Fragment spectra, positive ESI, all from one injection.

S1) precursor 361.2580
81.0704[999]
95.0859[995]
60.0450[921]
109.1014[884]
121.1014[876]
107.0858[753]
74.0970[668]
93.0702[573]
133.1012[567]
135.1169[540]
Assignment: Likely formula C19H36O6 ([M+H]+, ion C19H37O6+). Confidence 0.95. Elutes at 7.9 min.
Fragment ions: 81.0704 = C6H9+; 93.0702 = C7H9+; 95.0859 = C7H11+; 107.0858 = C8H11+; 109.1014 = C8H13+

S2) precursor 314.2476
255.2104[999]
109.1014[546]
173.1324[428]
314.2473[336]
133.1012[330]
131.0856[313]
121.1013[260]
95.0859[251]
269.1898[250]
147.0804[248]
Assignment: Ion formula C21H32NO+; adduct and structure open. Confidence 0.96. Elutes at 7.7 min.
Fragment ions: 95.0859 = C7H11+; 109.1014 = C8H13+; 147.0804 = C10H11O+; 255.2104 = C19H27+; 269.1898 = C19H25O+; 314.2473 = C21H32NO+ precursor

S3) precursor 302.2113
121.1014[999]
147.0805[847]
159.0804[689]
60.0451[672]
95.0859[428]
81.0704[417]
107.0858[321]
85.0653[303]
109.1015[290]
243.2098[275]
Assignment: Ion formula C19H28NO2+; adduct and structure open. Confidence 1.00. Elutes at 7.4 min.
Fragment ions: 81.0704 = C6H9+; 85.0653 = C5H9O+; 95.0859 = C7H11+; 107.0858 = C8H11+; 109.1015 = C8H13+; 147.0805 = C10H11O+; 159.0804 = C11H11O+

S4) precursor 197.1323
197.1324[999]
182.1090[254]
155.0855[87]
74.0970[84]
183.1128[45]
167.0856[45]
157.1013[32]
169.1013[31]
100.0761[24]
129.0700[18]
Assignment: Ion formula C15H17+; adduct and structure open. Confidence 0.96. Elutes at 8.0 min.
Fragment ions: 129.0700 = C10H9+; 155.0855 = C12H11+; 167.0856 = C13H11+; 169.1013 = C13H13+; 182.1090 = C14H14+•; 197.1324 = C15H17+ precursor

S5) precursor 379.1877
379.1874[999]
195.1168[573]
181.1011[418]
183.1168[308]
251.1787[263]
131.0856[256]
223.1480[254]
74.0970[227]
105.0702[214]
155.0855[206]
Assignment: Ion formula C22H28NaO4+; adduct and structure open. Another ion of the same compound would help confirm this. Confidence 0.97. Elutes at 7.7 min.
Fragment ions: 105.0702 = C8H9+; 155.0855 = C12H11+; 181.1011 = C14H13+; 183.1168 = C14H15+; 195.1168 = C15H15+; 223.1480 = C17H19+; 379.1874 = C22H28NaO4+ precursor

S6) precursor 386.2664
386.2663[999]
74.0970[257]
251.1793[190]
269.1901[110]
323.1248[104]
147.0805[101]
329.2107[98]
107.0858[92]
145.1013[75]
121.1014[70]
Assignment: Ion formula C22H37NNaO3+; adduct and structure open. Another ion of the same compound would help confirm this. Confidence 0.98. Elutes at 7.5 min.
Fragment ions: 74.0970 = C4H12N+; 107.0858 = C8H11+; 147.0805 = C10H11O+; 251.1793 = C19H23+; 269.1901 = C19H25O+; 386.2663 = C22H37NNaO3+ precursor

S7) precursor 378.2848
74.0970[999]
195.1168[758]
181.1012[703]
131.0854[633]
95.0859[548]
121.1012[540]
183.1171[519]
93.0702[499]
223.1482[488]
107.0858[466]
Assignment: Ion formula C19H40NO6+; adduct and structure open. Another ion of the same compound would help confirm this. Confidence 0.93. Elutes at 7.9 min.
Fragment ions: 93.0702 = C7H9+; 95.0859 = C7H11+; 107.0858 = C8H11+; 181.1012 = C14H13+; 183.1171 = C14H15+; 195.1168 = C15H15+

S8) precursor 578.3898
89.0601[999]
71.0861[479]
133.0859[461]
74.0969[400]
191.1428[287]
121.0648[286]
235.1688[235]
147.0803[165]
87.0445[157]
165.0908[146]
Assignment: Ion formula C29H56NO10+; adduct and structure open. Confidence 0.98. Elutes at 7.8 min.
Fragment ions: 71.0861 = C5H11+; 87.0445 = C4H7O2+; 89.0601 = C4H9O2+; 121.0648 = C8H9O+; 147.0803 = C10H11O+; 165.0908 = C10H13O2+; 191.1428 = C13H19O+; 235.1688 = C15H23O2+

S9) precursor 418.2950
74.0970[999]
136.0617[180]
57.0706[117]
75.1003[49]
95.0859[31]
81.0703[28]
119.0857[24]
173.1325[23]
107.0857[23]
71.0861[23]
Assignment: Ion formula C25H40NO4+; adduct and structure open. Class: Prenol lipids. Confidence 0.99. Elutes at 7.4 min.
Fragment ions: 57.0706 = C4H9+

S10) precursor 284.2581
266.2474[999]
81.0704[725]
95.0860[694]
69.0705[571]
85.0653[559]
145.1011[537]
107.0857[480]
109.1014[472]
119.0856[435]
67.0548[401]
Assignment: Ion formula C17H34NO2+; adduct and structure open. Confidence 0.98. Elutes at 7.4 min.
Fragment ions: 67.0548 = C5H7+; 69.0705 = C5H9+; 81.0704 = C6H9+; 85.0653 = C5H9O+; 95.0860 = C7H11+; 107.0857 = C8H11+; 109.1014 = C8H13+; 119.0856 = C9H11+; 266.2474 = C17H32NO+

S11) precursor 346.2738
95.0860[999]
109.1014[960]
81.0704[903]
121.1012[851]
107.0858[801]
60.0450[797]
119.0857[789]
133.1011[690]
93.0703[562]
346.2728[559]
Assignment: Ion formula C22H36NO2+; adduct and structure open. Class: Prenol lipids. Confidence 0.99. Elutes at 7.9 min.
Fragment ions: 60.0450 = C2H6NO+; 81.0704 = C6H9+; 93.0703 = C7H9+; 95.0860 = C7H11+; 107.0858 = C8H11+; 109.1014 = C8H13+; 119.0857 = C9H11+; 346.2728 = C22H36NO2+ precursor

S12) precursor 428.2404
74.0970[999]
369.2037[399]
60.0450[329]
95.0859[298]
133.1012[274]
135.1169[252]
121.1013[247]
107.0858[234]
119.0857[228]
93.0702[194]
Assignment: Ion formula C23H35NNaO5+; adduct and structure open. Another ion of the same compound would help confirm this. Confidence 0.96. Elutes at 7.7 min.
Fragment ions: 60.0450 = C2H6NO+; 74.0970 = C4H12N+; 93.0702 = C7H9+; 95.0859 = C7H11+; 107.0858 = C8H11+; 119.0857 = C9H11+; 369.2037 = C21H30NaO4+

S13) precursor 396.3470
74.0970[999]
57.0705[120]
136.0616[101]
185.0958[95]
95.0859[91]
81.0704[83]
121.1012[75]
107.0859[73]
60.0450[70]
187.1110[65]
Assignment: Ion formula C24H46NO3+; adduct and structure open. Confidence 1.00. Elutes at 7.9 min.
Fragment ions: 57.0705 = C4H9+; 81.0704 = C6H9+; 95.0859 = C7H11+; 107.0859 = C8H11+; 187.1110 = C13H15O+

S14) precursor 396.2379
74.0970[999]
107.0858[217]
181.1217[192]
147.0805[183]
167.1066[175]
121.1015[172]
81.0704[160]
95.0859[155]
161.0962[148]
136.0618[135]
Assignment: Ion formula C21H34NO6+; adduct and structure open. Confidence 0.97. Elutes at 7.4 min.
Fragment ions: 81.0704 = C6H9+; 95.0859 = C7H11+; 107.0858 = C8H11+; 147.0805 = C10H11O+; 161.0962 = C11H13O+; 167.1066 = C10H15O2+; 181.1217 = C11H17O2+

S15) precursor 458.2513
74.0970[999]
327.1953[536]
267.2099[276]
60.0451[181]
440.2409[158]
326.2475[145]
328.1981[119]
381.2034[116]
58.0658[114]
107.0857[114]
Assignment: Ion formula C24H37NNaO6+; adduct and structure open. Another ion of the same compound would help confirm this. Confidence 0.91. Elutes at 7.6 min.
Fragment ions: 58.0658 = C3H8N+; 60.0451 = C2H6NO+; 74.0970 = C4H12N+; 107.0857 = C8H11+; 326.2475 = C22H32NO+; 327.1953 = C21H27O3+; 381.2034 = C22H30NaO4+; 440.2409 = C24H35NNaO5+

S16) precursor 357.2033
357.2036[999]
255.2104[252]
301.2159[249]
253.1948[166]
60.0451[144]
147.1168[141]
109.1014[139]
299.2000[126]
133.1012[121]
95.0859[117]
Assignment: Likely formula C20H30O4 ([M+Na]+, ion C20H30NaO4+). Confidence 0.94. Elutes at 7.5 min.
Fragment ions: 95.0859 = C7H11+; 109.1014 = C8H13+; 253.1948 = C19H25+; 255.2104 = C19H27+; 299.2000 = C20H27O2+; 357.2036 = C20H30NaO4+ precursor

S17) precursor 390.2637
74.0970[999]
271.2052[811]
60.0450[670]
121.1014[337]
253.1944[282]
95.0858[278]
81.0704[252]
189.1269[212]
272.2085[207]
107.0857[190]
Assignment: Ion formula C23H36NO4+; adduct and structure open. Confidence 0.99. Elutes at 7.6 min.
Fragment ions: 81.0704 = C6H9+; 95.0858 = C7H11+; 107.0857 = C8H11+; 189.1269 = C13H17O+; 253.1944 = C19H25+; 271.2052 = C19H27O+

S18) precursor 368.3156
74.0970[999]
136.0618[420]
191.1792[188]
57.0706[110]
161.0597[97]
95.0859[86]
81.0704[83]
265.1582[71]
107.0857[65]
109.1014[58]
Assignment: Ion formula C22H42NO3+; adduct and structure open. Confidence 0.99. Elutes at 7.3 min.
Fragment ions: 57.0706 = C4H9+; 81.0704 = C6H9+; 95.0859 = C7H11+; 107.0857 = C8H11+; 109.1014 = C8H13+; 191.1792 = C14H23+

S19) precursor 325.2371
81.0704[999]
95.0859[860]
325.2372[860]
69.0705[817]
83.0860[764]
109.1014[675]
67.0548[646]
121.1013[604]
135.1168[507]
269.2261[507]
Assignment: Ion formula C19H33O4+; adduct and structure open. Confidence 0.99. Elutes at 7.8 min.
Fragment ions: 67.0548 = C5H7+; 69.0705 = C5H9+; 81.0704 = C6H9+; 83.0860 = C6H11+; 95.0859 = C7H11+; 109.1014 = C8H13+; 325.2372 = C19H33O4+ precursor

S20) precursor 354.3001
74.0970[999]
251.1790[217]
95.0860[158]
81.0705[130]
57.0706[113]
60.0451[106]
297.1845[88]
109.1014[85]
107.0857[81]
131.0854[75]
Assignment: Ion formula C21H40NO3+; adduct and structure open. Confidence 0.99. Elutes at 7.6 min.
Fragment ions: 57.0706 = C4H9+; 81.0705 = C6H9+; 95.0860 = C7H11+; 107.0857 = C8H11+; 109.1014 = C8H13+

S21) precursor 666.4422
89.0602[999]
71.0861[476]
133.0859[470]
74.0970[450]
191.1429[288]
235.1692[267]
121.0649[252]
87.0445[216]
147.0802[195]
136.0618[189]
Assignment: Ion formula C33H64NO12+; adduct and structure open. Class: Benzene and substituted derivatives. Confidence 0.99. Elutes at 7.8 min.
Fragment ions: 71.0861 = C5H11+; 87.0445 = C4H7O2+; 89.0602 = C4H9O2+; 121.0649 = C8H9O+; 147.0802 = C10H11O+; 191.1429 = C13H19O+; 235.1692 = C15H23O2+

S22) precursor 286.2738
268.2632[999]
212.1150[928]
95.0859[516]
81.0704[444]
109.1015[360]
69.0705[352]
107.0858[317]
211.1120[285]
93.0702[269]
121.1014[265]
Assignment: Ion formula C17H36NO2+; adduct and structure open. Confidence 0.98. Elutes at 7.7 min.
Fragment ions: 69.0705 = C5H9+; 81.0704 = C6H9+; 93.0702 = C7H9+; 95.0859 = C7H11+; 107.0858 = C8H11+; 109.1015 = C8H13+; 268.2632 = C17H34NO+

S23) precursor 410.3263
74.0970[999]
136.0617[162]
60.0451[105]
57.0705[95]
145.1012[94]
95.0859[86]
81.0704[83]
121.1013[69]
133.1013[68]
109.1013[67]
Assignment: Ion formula C24H44NO4+; adduct and structure open. Confidence 0.97. Elutes at 7.8 min.
Fragment ions: 57.0705 = C4H9+; 81.0704 = C6H9+; 95.0859 = C7H11+; 109.1013 = C8H13+

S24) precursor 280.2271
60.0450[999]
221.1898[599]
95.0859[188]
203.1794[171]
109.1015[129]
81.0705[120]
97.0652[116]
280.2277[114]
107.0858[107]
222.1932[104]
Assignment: Ion formula C17H30NO2+; adduct and structure open. Confidence 0.99. Elutes at 7.6 min.
Fragment ions: 60.0450 = C2H6NO+; 81.0705 = C6H9+; 95.0859 = C7H11+; 97.0652 = C6H9O+; 107.0858 = C8H11+; 109.1015 = C8H13+; 203.1794 = C15H23+; 221.1898 = C15H25O+; 280.2277 = C17H30NO2+ precursor

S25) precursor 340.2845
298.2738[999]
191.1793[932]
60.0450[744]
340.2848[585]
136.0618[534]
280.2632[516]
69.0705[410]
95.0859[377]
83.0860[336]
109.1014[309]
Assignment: Ion formula C20H38NO3+; adduct and structure open. Confidence 0.98. Elutes at 7.6 min.
Fragment ions: 60.0450 = C2H6NO+; 69.0705 = C5H9+; 83.0860 = C6H11+; 95.0859 = C7H11+; 109.1014 = C8H13+; 191.1793 = C14H23+; 280.2632 = C18H34NO+; 298.2738 = C18H36NO2+; 340.2848 = C20H38NO3+ precursor

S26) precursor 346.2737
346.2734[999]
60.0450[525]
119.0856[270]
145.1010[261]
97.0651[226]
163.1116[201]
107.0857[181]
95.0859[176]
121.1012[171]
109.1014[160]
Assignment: Ion formula C22H36NO2+; adduct and structure open. Class: Prenol lipids. Confidence 0.99. Elutes at 7.3 min.
Fragment ions: 60.0450 = C2H6NO+; 95.0859 = C7H11+; 97.0651 = C6H9O+; 107.0857 = C8H11+; 109.1014 = C8H13+; 119.0856 = C9H11+; 163.1116 = C11H15O+; 346.2734 = C22H36NO2+ precursor

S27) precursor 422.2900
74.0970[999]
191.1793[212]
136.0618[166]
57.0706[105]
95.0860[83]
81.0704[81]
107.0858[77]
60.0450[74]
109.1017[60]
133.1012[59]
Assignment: Ion formula C24H40NO5+; adduct and structure open. Confidence 0.96. Elutes at 7.5 min.
Fragment ions: 57.0706 = C4H9+; 81.0704 = C6H9+; 95.0860 = C7H11+; 107.0858 = C8H11+; 109.1017 = C8H13+; 191.1793 = C14H23+

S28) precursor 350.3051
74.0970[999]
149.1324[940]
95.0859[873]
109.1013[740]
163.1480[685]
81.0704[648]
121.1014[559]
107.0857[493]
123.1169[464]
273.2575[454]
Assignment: Ion formula C22H40NO2+; adduct and structure open. Class: Prenol lipids. Confidence 1.00. Elutes at 7.3 min.
Fragment ions: 81.0704 = C6H9+; 95.0859 = C7H11+; 107.0857 = C8H11+; 109.1013 = C8H13+; 149.1324 = C11H17+; 163.1480 = C12H19+; 273.2575 = C20H33+

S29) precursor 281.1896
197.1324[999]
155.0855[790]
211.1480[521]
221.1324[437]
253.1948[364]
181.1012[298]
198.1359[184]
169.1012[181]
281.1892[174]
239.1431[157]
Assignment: Ion formula C20H25O+; adduct and structure open. Class: Prenol lipids. Confidence 1.00. Elutes at 8.0 min.
Fragment ions: 155.0855 = C12H11+; 169.1012 = C13H13+; 181.1012 = C14H13+; 197.1324 = C15H17+; 211.1480 = C16H19+; 221.1324 = C17H17+; 239.1431 = C17H19O+; 253.1948 = C19H25+; 281.1892 = C20H25O+ precursor

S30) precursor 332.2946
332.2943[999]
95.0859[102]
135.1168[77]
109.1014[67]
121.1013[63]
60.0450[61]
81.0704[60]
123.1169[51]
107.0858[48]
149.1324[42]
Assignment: Ion formula C22H38NO+; adduct and structure open. Confidence 1.00. Elutes at 7.7 min.
Fragment ions: 60.0450 = C2H6NO+; 81.0704 = C6H9+; 95.0859 = C7H11+; 107.0858 = C8H11+; 109.1014 = C8H13+; 149.1324 = C11H17+; 332.2943 = C22H38NO+ precursor

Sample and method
Source given for the study: environmental samples
Mass spectrometer: Q Exactive HF
Preparation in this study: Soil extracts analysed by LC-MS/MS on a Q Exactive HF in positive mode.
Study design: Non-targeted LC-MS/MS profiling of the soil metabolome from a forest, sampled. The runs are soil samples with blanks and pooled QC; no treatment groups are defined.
Method: positive mode LC-MS/MS, Q Exactive HF
Material: forest soil
Setting: forest
Dataset: Tuebingen Forest Soil Meta-Metabolome
Tags: Soil, Meta-Metabolome
